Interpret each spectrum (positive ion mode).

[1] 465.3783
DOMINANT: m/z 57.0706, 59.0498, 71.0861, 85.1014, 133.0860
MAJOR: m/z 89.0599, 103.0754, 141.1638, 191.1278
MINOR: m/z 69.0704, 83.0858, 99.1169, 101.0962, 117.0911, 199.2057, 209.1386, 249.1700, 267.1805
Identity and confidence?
Likely formula C25H52O7 ([M+H]+, ion C25H53O7+). Class: Organooxygen compounds. Confidence 0.99. Eluted at 880 s. Collision energy 30.
Peak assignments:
57.0706: C4H9+
59.0498: C3H7O+
69.0704: C5H9+
71.0861: C5H11+
83.0858: C6H11+
85.1014: C6H13+
99.1169: C7H15+
101.0962: C6H13O+
103.0754: C5H11O2+
117.0911: C6H13O2+
141.1638: C10H21+
191.1278: C9H19O4+
199.2057: C13H27O+
209.1386: C9H21O5+
249.1700: C12H25O5+
267.1805: C12H27O6+
Chance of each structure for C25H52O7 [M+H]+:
CCCCCCCCCCOCC(C)OCC(C)OCC(C)OCCOCCOCCO (in silico) 21%
not listed 79%

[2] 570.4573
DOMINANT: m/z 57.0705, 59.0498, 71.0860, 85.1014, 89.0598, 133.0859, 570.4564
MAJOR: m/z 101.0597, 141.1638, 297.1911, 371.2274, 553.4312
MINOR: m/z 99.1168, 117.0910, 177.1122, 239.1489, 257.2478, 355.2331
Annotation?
Likely formula C29H60O9 ([M+NH4]+, ion C29H64NO9+). Class: Organooxygen compounds. Confidence 0.96. Eluted at 880 s. Collision energy 30.
Peak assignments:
57.0705: C4H9+
59.0498: C3H7O+
71.0860: C5H11+
85.1014: C6H13+
89.0598: C4H9O2+
99.1168: C7H15+
101.0597: C5H9O2+
117.0910: C6H13O2+
141.1638: C10H21+
177.1122: C8H17O4+
239.1489: C10H23O6+
257.2478: C16H33O2+
297.1911: C13H29O7+
355.2331: C16H35O8+
371.2274: C16H35O9+
553.4312: C29H61O9+
570.4564: C29H64NO9+ (precursor)
Chance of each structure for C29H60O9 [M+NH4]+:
CCCCCCCCCCOCC(C)OCC(C)OCC(C)OCCOCCOCCOCCOCCO (in silico) 21%
not listed 79%

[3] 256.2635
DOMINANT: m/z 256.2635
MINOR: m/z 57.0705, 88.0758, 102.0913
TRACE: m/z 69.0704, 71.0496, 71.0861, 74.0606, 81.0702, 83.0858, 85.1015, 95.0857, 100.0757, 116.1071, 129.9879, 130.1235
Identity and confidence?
Neutral formula C16H33NO ([M+H]+); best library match Palmitamide, SMILES CCCCCCCCCCCCCCCC(N)=O. Branching and double-bond position are not determined by this spectrum. Class: Lipids and lipid-like molecules > Fatty Acyls. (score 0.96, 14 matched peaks). Eluted at 880 s. Collision energy 30.
Peak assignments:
57.0705: C4H9+
69.0704: C5H9+
71.0496: C4H7O+
71.0861: C5H11+
74.0606: C3H8NO+
81.0702: C6H9+
83.0858: C6H11+
85.1015: C6H13+
88.0758: C4H10NO+
95.0857: C7H11+
100.0757: C5H10NO+
102.0913: C5H12NO+
116.1071: C6H14NO+
130.1235: C7H16NO+
256.2635: C16H34NO+ (precursor)

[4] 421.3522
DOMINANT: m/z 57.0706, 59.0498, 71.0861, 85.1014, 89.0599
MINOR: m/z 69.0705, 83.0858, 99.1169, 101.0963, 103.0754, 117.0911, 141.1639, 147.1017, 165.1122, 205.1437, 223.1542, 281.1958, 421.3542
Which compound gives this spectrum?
Likely formula C23H48O6 ([M+H]+, ion C23H49O6+). Class: Organooxygen compounds. Confidence 0.98. Eluted at 881 s. Collision energy 30.
Peak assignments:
57.0706: C4H9+
59.0498: C3H7O+
69.0705: C5H9+
71.0861: C5H11+
83.0858: C6H11+
85.1014: C6H13+
99.1169: C7H15+
101.0963: C6H13O+
103.0754: C5H11O2+
117.0911: C6H13O2+
141.1639: C10H21+
147.1017: C7H15O3+
165.1122: C7H17O4+
205.1437: C10H21O4+
223.1542: C10H23O5+
281.1958: C13H29O6+
421.3542: C23H49O6+ (precursor)
Chance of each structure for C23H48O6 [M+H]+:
CCCCCCCCCCOCC(C)OCC(C)OCC(C)OCCOCCO (in silico) 21%
not listed 79%

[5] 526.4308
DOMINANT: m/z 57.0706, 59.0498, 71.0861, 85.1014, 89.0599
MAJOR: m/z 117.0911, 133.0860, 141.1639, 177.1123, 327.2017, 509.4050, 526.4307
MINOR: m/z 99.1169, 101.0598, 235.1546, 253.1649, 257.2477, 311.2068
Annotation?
Likely formula C27H56O8 ([M+NH4]+, ion C27H60NO8+). Class: Organooxygen compounds. Confidence 0.93. Eluted at 882 s. Collision energy 30.
Peak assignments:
57.0706: C4H9+
59.0498: C3H7O+
71.0861: C5H11+
85.1014: C6H13+
99.1169: C7H15+
101.0598: C5H9O2+
117.0911: C6H13O2+
141.1639: C10H21+
235.1546: C11H23O5+
253.1649: C11H25O6+
257.2477: C16H33O2+
311.2068: C14H31O7+
327.2017: C14H31O8+
509.4050: C27H57O8+
526.4307: C27H60NO8+ (precursor)
Chance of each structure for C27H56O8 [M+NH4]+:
CCCCCCCCCCOCC(C)OCC(C)OCC(C)OCCOCCOCCOCCO (in silico) 18%
not listed 82%

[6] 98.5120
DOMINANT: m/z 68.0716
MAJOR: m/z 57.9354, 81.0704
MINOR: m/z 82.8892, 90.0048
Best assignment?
No annotation. Eluted at 883 s. Collision energy 30.

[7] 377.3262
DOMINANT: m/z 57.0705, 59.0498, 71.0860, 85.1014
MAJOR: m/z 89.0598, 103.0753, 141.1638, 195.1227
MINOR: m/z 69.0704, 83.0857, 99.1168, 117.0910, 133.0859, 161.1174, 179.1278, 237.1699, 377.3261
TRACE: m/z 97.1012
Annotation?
Composition C21H45O5+; not identified further. Class: Organooxygen compounds. May be an in-source fragment. Confidence 1.00. Eluted at 884 s. Collision energy 30.
Peak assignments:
57.0705: C4H9+
59.0498: C3H7O+
69.0704: C5H9+
71.0860: C5H11+
83.0857: C6H11+
85.1014: C6H13+
97.1012: C7H13+
99.1168: C7H15+
103.0753: C5H11O2+
117.0910: C6H13O2+
141.1638: C10H21+
161.1174: C8H17O3+
179.1278: C8H19O4+
195.1227: C8H19O5+
237.1699: C11H25O5+
377.3261: C21H45O5+ (precursor)

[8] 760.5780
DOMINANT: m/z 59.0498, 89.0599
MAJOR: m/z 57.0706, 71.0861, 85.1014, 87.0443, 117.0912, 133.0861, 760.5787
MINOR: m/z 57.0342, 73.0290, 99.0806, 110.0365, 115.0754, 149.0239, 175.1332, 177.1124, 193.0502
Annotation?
Likely formula C38H78O13 ([M+NH4]+, ion C38H82NO13+). Class: Organooxygen compounds. Confidence 0.91. Eluted at 885 s. Collision energy 30.
Peak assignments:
57.0342: C3H5O+
57.0706: C4H9+
59.0498: C3H7O+
71.0861: C5H11+
73.0290: C3H5O2+
85.1014: C6H13+
87.0443: C4H7O2+
89.0599: C4H9O2+
99.0806: C6H11O+
110.0365: C6H6O2+•
115.0754: C6H11O2+
117.0912: C6H13O2+
149.0239: C8H5O3+
175.1332: C9H19O3+
177.1124: C8H17O4+
193.0502: C10H9O4+
760.5787: C38H82NO13+ (precursor)
Chance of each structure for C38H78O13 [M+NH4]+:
CCCCCCCCCCOCC(C)OCC(C)OCC(C)OCC(C)OCCOCCOCCOCCOCCOCCOCCOCCO (in silico) 21%
not listed 79%

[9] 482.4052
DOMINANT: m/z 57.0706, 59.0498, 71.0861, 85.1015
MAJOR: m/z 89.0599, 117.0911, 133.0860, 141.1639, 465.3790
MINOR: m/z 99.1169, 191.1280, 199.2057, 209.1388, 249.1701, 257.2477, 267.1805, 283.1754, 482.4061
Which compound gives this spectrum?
Likely formula C25H52O7 ([M+NH4]+, ion C25H56NO7+). Class: Organooxygen compounds. Confidence 0.99. Eluted at 886 s. Collision energy 30.
Peak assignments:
57.0706: C4H9+
59.0498: C3H7O+
71.0861: C5H11+
85.1015: C6H13+
99.1169: C7H15+
117.0911: C6H13O2+
141.1639: C10H21+
191.1280: C9H19O4+
199.2057: C13H27O+
209.1388: C9H21O5+
249.1701: C12H25O5+
257.2477: C16H33O2+
267.1805: C12H27O6+
283.1754: C12H27O7+
465.3790: C25H53O7+
482.4061: C25H56NO7+ (precursor)
Chance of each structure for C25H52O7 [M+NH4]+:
CCCCCCCCCCOCC(C)OCC(C)OCC(C)OCCOCCOCCO (in silico) 21%
CCCCCCCCCCCCCOCCOCCOCCOCCOCCOCCO 3%
not listed 76%

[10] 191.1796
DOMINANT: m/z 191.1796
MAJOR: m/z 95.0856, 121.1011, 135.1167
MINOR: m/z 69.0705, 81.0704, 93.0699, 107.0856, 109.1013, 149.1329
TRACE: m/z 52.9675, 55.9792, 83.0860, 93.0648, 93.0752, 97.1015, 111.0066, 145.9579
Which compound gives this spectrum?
Composition C14H23+; not identified further. Confidence 1.00. Eluted at 888 s. Collision energy 30.
Peak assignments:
69.0705: C5H9+
81.0704: C6H9+
83.0860: C6H11+
93.0699: C7H9+
95.0856: C7H11+
97.1015: C7H13+
107.0856: C8H11+
109.1013: C8H13+
121.1011: C9H13+
135.1167: C10H15+
149.1329: C11H17+
191.1796: C14H23+ (precursor)

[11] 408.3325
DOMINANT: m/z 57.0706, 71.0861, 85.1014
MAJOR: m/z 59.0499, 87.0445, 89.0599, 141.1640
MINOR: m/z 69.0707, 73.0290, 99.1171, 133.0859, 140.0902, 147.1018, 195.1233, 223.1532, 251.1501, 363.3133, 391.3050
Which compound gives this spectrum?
Likely formula C21H42O6 ([M+NH4]+, ion C21H46NO6+). Confidence 0.98. Eluted at 888 s. Collision energy 30.
Peak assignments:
57.0706: C4H9+
59.0499: C3H7O+
69.0707: C5H9+
71.0861: C5H11+
73.0290: C3H5O2+
85.1014: C6H13+
87.0445: C4H7O2+
99.1171: C7H15+
141.1640: C10H21+
147.1018: C7H15O3+
195.1233: C8H19O5+
223.1532: C10H23O5+
391.3050: C21H43O6+

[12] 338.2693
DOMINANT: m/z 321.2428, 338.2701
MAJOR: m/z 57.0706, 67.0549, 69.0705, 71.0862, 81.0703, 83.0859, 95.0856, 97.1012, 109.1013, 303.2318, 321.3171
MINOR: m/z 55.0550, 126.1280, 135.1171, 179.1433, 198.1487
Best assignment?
Composition C20H36NO3+; not identified further. Confidence 1.00. Eluted at 889 s. Collision energy 30.
Peak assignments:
55.0550: C4H7+
57.0706: C4H9+
67.0549: C5H7+
69.0705: C5H9+
71.0862: C5H11+
81.0703: C6H9+
83.0859: C6H11+
95.0856: C7H11+
97.1012: C7H13+
109.1013: C8H13+
135.1171: C10H15+
179.1433: C12H19O+
198.1487: C11H20NO2+
303.2318: C20H31O2+
321.2428: C20H33O3+
338.2701: C20H36NO3+ (precursor)

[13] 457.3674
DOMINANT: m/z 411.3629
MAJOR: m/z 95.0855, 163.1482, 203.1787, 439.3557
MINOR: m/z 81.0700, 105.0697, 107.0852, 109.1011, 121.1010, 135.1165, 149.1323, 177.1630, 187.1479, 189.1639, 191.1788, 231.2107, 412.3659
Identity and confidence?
Likely formula C30H48O3 ([M+H]+, ion C30H49O3+). Class: Prenol lipids. Confidence 0.95. Eluted at 889 s. Collision energy 30.
Peak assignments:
81.0700: C6H9+
95.0855: C7H11+
105.0697: C8H9+
107.0852: C8H11+
109.1011: C8H13+
121.1010: C9H13+
135.1165: C10H15+
149.1323: C11H17+
163.1482: C12H19+
177.1630: C13H21+
187.1479: C14H19+
189.1639: C14H21+
191.1788: C14H23+
203.1787: C15H23+
231.2107: C17H27+
411.3629: C29H47O+
439.3557: C30H47O2+
Chance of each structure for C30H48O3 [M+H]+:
Ursolic acid, CC1CCC2(C(=O)O)CCC3(C)C(=CCC4C5(C)CCC(O)C(C)(C)C5CCC43C)C2C1C 14%
CC(C)C1CCC2(C(=O)O)CCC3(C)C(CCC4C5(C)CCC(=O)C(C)(C)C5CCC43C)C12 11%
Oleanolic acid, CC1(C)CCC2(C(=O)O)CCC3(C)C(=CCC4C5(C)CCC(O)C(C)(C)C5CCC43C)C2C1 8%
Bacosine, C=C(C)C1CCC2(C)CCC3(C(=O)O)C(CCC4C5(C)CCC(O)C(C)(C)C5CCC43C)C12 4%
28-oxoallobetulin, CC1(C)CCC23CCC4(C)C(CCC5C6(C)CCC(O)C(C)(C)C6CCC54C)C2C1OC3=O 4%
not listed 59%

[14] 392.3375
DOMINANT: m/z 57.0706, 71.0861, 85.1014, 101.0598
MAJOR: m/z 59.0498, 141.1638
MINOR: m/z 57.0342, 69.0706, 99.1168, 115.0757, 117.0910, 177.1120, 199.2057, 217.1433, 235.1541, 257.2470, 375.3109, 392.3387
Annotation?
Likely formula C21H42O5 ([M+NH4]+, ion C21H46NO5+). Confidence 0.96. Eluted at 889 s. Collision energy 30.
Peak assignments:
57.0342: C3H5O+
57.0706: C4H9+
59.0498: C3H7O+
69.0706: C5H9+
71.0861: C5H11+
85.1014: C6H13+
99.1168: C7H15+
101.0598: C5H9O2+
115.0757: C6H11O2+
117.0910: C6H13O2+
141.1638: C10H21+
199.2057: C13H27O+
235.1541: C11H23O5+
257.2470: C16H33O2+
375.3109: C21H43O5+
392.3387: C21H46NO5+ (precursor)

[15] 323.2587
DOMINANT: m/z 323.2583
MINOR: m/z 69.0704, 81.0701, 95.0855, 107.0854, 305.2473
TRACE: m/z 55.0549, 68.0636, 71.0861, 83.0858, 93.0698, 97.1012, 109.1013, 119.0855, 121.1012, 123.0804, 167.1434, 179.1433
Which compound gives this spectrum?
Level 3: related to FA 18:3;O, with +C2H4 (+28.0313 Da). Ion C20H35O3+, neutral C20H34O3. The link is tentative. Eluted at 890 s. Collision energy 30.
Peak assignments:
55.0549: C4H7+
69.0704: C5H9+
71.0861: C5H11+
81.0701: C6H9+
83.0858: C6H11+
93.0698: C7H9+
95.0855: C7H11+
97.1012: C7H13+
107.0854: C8H11+
109.1013: C8H13+
119.0855: C9H11+
121.1012: C9H13+
123.0804: C8H11O+
179.1433: C12H19O+
305.2473: C20H33O2+
323.2583: C20H35O3+ (precursor)

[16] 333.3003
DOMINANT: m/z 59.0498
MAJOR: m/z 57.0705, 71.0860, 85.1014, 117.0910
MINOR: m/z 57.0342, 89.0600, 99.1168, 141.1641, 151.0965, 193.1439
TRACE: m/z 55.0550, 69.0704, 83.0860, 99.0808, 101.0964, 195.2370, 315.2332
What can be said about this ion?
Likely formula C19H40O4 ([M+H]+, ion C19H41O4+). Confidence 0.98. Eluted at 890 s. Collision energy 30.
Peak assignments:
57.0342: C3H5O+
57.0705: C4H9+
59.0498: C3H7O+
69.0704: C5H9+
71.0860: C5H11+
85.1014: C6H13+
99.1168: C7H15+
117.0910: C6H13O2+
141.1641: C10H21+
151.0965: C6H15O4+
193.1439: C9H21O4+

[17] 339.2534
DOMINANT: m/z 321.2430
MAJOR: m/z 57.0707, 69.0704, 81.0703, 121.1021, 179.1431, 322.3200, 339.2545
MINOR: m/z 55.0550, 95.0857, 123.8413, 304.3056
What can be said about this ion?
Composition C20H35O4+; not identified further. Confidence 0.97. Eluted at 891 s. Collision energy 30.
Peak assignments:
55.0550: C4H7+
57.0707: C4H9+
69.0704: C5H9+
81.0703: C6H9+
95.0857: C7H11+
121.1021: C9H13+
179.1431: C12H19O+
321.2430: C20H33O3+
339.2545: C20H35O4+ (precursor)
Chance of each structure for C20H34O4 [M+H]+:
3-(1-hydroxydodecylidene)-6-propyloxane-2,4-dione, CCCCCCCCCCCC(O)=C1C(=O)CC(CCC)OC1=O 22%
3-(1-hydroxyhexylidene)-6-nonyloxane-2,4-dione, CCCCCCCCCC1CC(=O)C(=C(O)CCCCC)C(=O)O1 12%
3-(1-hydroxybutylidene)-6-undecyloxane-2,4-dione, CCCCCCCCCCCC1CC(=O)C(=C(O)CCC)C(=O)O1 8%
not listed 58%

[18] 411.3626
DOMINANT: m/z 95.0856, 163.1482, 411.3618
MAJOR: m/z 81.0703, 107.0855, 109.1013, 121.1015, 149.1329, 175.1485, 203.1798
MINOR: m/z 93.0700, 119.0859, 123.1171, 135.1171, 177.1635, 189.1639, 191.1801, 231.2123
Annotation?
Composition C29H47O+; not identified further. Class: Prenol lipids. Confidence 1.00. Eluted at 892 s. Collision energy 30.
Peak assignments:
81.0703: C6H9+
93.0700: C7H9+
95.0856: C7H11+
107.0855: C8H11+
109.1013: C8H13+
119.0859: C9H11+
121.1015: C9H13+
123.1171: C9H15+
135.1171: C10H15+
149.1329: C11H17+
163.1482: C12H19+
175.1485: C13H19+
177.1635: C13H21+
189.1639: C14H21+
191.1801: C14H23+
203.1798: C15H23+
411.3618: C29H47O+ (precursor)

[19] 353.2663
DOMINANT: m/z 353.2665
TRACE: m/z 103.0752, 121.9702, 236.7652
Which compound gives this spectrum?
Likely formula C19H38O4 ([M+Na]+, ion C19H38NaO4+). This ion alone may not settle the call. Confidence 0.91. Eluted at 892 s. Collision energy 30.
Peak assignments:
103.0752: C5H11O2+
353.2665: C19H38NaO4+ (precursor)

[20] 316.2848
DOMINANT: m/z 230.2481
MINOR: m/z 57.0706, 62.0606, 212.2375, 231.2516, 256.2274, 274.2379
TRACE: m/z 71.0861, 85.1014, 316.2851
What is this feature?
Composition C18H38NO3+; not identified further. Confidence 0.96. Eluted at 893 s. Collision energy 30.
Peak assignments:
57.0706: C4H9+
62.0606: C2H8NO+
71.0861: C5H11+
212.2375: C14H30N+
230.2481: C14H32NO+
256.2274: C15H30NO2+
274.2379: C15H32NO3+
316.2851: C18H38NO3+ (precursor)

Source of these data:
Mass spectrometer: Thermo Scientific Q Exactive Plus
